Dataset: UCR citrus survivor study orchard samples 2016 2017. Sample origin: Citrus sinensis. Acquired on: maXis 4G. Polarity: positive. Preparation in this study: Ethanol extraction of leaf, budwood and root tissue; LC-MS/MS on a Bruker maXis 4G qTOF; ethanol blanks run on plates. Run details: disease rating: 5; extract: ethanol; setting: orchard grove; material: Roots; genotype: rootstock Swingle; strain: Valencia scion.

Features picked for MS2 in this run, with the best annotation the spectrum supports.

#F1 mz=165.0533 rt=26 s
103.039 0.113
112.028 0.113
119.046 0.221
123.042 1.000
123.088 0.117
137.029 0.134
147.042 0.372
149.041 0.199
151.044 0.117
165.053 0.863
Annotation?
Ion formula C9H9O3+; adduct and structure open. (p = 0.99).
Annotated peaks: 123.042: C7H7O2+ loss of C2H2O | 147.042: C9H7O2+ loss of H2O | 165.053: precursor

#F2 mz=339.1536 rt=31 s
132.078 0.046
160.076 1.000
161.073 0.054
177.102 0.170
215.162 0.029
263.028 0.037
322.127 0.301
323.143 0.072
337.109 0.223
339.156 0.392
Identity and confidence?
C16H23N2O6+; most likely C16H22N2O6 as [M+H]+. No structure assigned. (p = 0.95).
Candidates for C16H22N2O6 [M+H]+, with the chance of each: NCCc1c[nH]c2ccc(OC3OC(CO)C(O)C(O)C3O)cc12 (in silico) (9%) | NCCc1cn(C2CC(O)C(O)C(O)(CO)O2)c2ccc(O)cc12 (3%) | NCCc1c[nH]c2cc(OC3OC(CO)C(O)C(O)C3O)ccc12 (in silico) (3%) | not listed (85%)
Annotated peaks: 132.078: C9H10N+ | 160.076: C10H10NO+ | 177.102: C10H13N2O+ | 322.127: C16H20NO6+ loss of NH3 | 339.156: precursor

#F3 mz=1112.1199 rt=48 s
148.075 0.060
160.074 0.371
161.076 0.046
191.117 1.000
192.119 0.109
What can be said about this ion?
Not annotated.

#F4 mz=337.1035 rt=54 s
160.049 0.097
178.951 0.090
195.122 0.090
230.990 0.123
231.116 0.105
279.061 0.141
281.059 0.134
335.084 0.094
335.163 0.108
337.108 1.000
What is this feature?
No confident match or formula.

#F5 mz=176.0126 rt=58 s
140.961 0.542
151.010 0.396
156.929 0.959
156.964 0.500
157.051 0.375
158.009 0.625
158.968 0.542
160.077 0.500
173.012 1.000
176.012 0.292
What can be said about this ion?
No confident match or formula.
